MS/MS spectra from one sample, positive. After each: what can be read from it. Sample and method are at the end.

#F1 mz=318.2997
58.066	4 = C3H8N+
74.060	8 = C3H8NO+
88.076	9 = C4H10NO+
118.087	4 = C5H12NO2+
198.854	6
270.278	41 = C17H36NO+ (CH4O2 lost)
318.301	100 = C18H40NO3+ (precursor)
ID: Ion formula C18H40NO3+; adduct and structure open. Confidence 0.99. RT 2.4 min.
Candidates for C18H39NO3 [M+H]+, with the chance of each: N,N-bis(2-hydroxyethyl)tetradecan-1-amine oxide, CCCCCCCCCCCCCC[N+]([O-])(CCO)CCO, p=0.27; not listed, p=0.73

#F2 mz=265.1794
57.034	35 = C3H5O+
57.070	67 = C4H9+
69.070	6 = C5H9+
81.070	7 = C6H9+
83.086	8 = C6H11+
91.037	6
94.015	7
95.086	26 = C7H11+
109.101	8 = C8H13+
131.034	54
265.180	100 = C16H25O3+ (precursor)
ID: Ion formula C16H25O3+; adduct and structure open. Confidence 0.91. RT 2.4 min.

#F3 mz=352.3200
57.070	14 = C4H9+
67.055	50 = C5H7+
69.070	15 = C5H9+
71.086	12 = C5H11+
79.054	7 = C6H7+
81.070	92 = C6H9+
83.086	27 = C6H11+
93.070	8 = C7H9+
95.085	100 = C7H11+
97.101	14 = C7H13+
109.101	51 = C8H13+
123.117	34 = C9H15+
137.132	10 = C10H17+
149.132	9 = C11H17+
151.148	7 = C11H19+
317.282	10
335.295	75 = C22H39O2+ (NH3 lost)
352.323	8 = C22H42NO2+ (precursor)
ID: Ion C22H42NO2+, likely [M+NH4]+ of C22H38O2; structure open. Class: Fatty Acyls. Confidence 0.91. RT 2.7 min.

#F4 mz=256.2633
57.070	5 = C4H9+
69.070	1 = C5H9+
71.086	1 = C5H11+
74.060	2 = C3H8NO+
75.924	1
88.076	11 = C4H10NO+
100.075	1 = C5H10NO+
102.091	7 = C5H12NO+
109.102	1 = C8H13+
116.107	1 = C6H14NO+
256.263	100 = C16H34NO+ (precursor)
ID: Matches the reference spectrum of Palmitamide. Formula C16H33NO, ion [M+H]+, structure CCCCCCCCCCCCCCCC(N)=O. Lipid shorthand: FA 16:0 amide. Chain isomers are possible. Belongs to Lipids and lipid-like molecules > Fatty Acyls. RT 2.8 min.

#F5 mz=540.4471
57.070	27 = C4H9+
71.086	28 = C5H11+
85.101	14 = C6H13+
89.060	100
133.086	53
163.816	7
350.931	8
ID: Ion C28H62NO8+, likely [M+NH4]+ of C28H58O8; structure open. Class: Organooxygen compounds. Confidence 0.97. RT 2.8 min.
Candidates for C28H58O8 [M+NH4]+, with the chance of each: CCCCCCCCCCCCCCOCCOCCOCCOCCOCCOCCOCCO, p=0.54; not listed, p=0.46

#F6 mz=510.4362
57.070	24 = C4H9+
71.086	12 = C5H11+
85.101	11 = C6H13+
89.060	100
133.086	56
177.113	13
215.838	6
283.175	8 = C12H27O7+
ID: Ion C27H60NO7+, likely [M+NH4]+ of C27H56O7; structure open. Class: Organooxygen compounds. Confidence 0.99. RT 2.9 min.
Candidates for C27H56O7 [M+NH4]+, with the chance of each: CCCCCCCCCCCCCCCOCCOCCOCCOCCOCCOCCO, p=0.58; not listed, p=0.42

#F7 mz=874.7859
55.055	11 = C4H7+
57.070	34 = C4H9+
67.054	57 = C5H7+
69.070	39 = C5H9+
71.086	21 = C5H11+
81.070	67 = C6H9+
83.086	39 = C6H11+
85.101	12 = C6H13+
93.070	25 = C7H9+
95.086	100 = C7H11+
97.101	28 = C7H13+
109.101	35 = C8H13+
121.101	24 = C9H13+
123.117	8 = C9H15+
135.117	21 = C10H15+
575.505	42 = C37H67O4+
577.518	33 = C37H69O4+
601.517	13 = C39H69O4+
ID: [M+NH4]+ of TG 52:3, C55H100O6 (rule-based lipid annotation). Sum composition; the individual chains are not resolved. RT 3.2 min.

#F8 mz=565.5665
61.077	2
97.065	2
281.294	28 = C18H37N2+
282.278	100 = C18H36NO+
283.283	9
299.304	17 = C18H39N2O+
309.325	21 = C20H41N2+
310.309	93 = C20H40NO+
311.314	9
327.337	15 = C20H43N2O+
353.378	2
423.880	2
565.566	3 = C36H73N2O2+ (precursor)
ID: Ion C36H73N2O2+, likely [M+H]+ of C36H72N2O2; structure open. Class: Fatty Acyls. Confidence 0.99. RT 3.4 min.
Candidates for C36H72N2O2 [M+H]+, with the chance of each: N-[2-(hexadecanoylamino)ethyl]octadecanamide, CCCCCCCCCCCCCCCCCC(=O)NCCNC(=O)CCCCCCCCCCCCCCC, p=0.55; not listed, p=0.45

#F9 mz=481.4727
65.050	6
65.971	4
225.233	23 = C14H29N2+
226.217	100 = C14H28NO+
243.245	12
281.295	22 = C18H37N2+
282.279	80 = C18H36NO+
283.281	9
299.304	7
ID: Ion C30H61N2O2+, likely [M+H]+ of C30H60N2O2; structure open. Confidence 0.96. RT 3.6 min.
Candidates for C30H60N2O2 [M+H]+, with the chance of each: CCCCCCCCCCCCCCCC(=O)NCCNC(=O)CCCCCCCCCCC (in silico), p=0.18; not listed, p=0.82

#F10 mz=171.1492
51.057	5
72.045	56 = C3H6NO+ (C6H13N lost)
72.937	50
82.065	6 = C5H8N+ (C4H11NO lost)
83.086	12 = C6H11+ (C3H8N2O lost)
88.932	8
89.071	100 = C3H9N2O+ (C6H10 lost)
90.948	9
93.057	9
99.948	6
106.943	7
116.972	10
129.959	26
147.969	14
150.925	7
171.149	82 = C9H19N2O+ (precursor)
ID: Ion C9H19N2O+, likely [M+H]+ of C9H18N2O; structure open. Confidence 0.96. RT 3.8 min.
Candidates for C9H18N2O [M+H]+, with the chance of each: 3-Cyclohexyl-1,1-dimethylurea, CN(C)C(=O)NC1CCCCC1, p=0.29; not listed, p=0.71

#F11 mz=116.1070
55.055	4 = C4H7+ (C2H7NO lost)
70.065	6 = C4H8N+ (C2H6O lost)
72.056	15
72.081	27 = C4H10N+ (C2H4O lost)
74.097	62 = C4H12N+ (C2H2O lost)
81.070	6 = C6H9+ (H2O + NH3 lost)
98.071	8
98.096	100 = C6H12N+ (H2O lost)
116.107	47 = C6H14NO+ (precursor)
ID: Ion formula C6H14NO+; adduct and structure open. Confidence 1.00. RT 5.7 min.

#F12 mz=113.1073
54.034	1
55.055	3
56.050	2
58.066	2
69.045	23 = C3H5N2+ (C3H8 lost)
70.065	62 = C4H8N+ (C2H5N lost)
71.069	2
72.081	18 = C4H10N+ (C2H3N lost)
72.938	7
79.054	2
81.058	5
83.060	4 = C4H7N2+ (C2H6 lost)
85.077	1
94.065	2
96.081	100 = C6H10N+ (NH3 lost)
97.084	4
111.092	1
113.107	78 = C6H13N2+ (precursor)
ID: Ion C6H13N2+, likely [M+H]+ of C6H12N2; structure open. Confidence 0.97. RT 5.7 min.

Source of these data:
Instrument: Q Exactive
Study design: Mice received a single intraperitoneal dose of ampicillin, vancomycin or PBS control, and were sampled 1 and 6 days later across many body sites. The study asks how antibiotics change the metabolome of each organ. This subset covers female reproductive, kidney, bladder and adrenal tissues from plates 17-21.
Run type: blank
Method: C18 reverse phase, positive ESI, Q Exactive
Title: ABX 3D Mouse Plates 17-21
Accession: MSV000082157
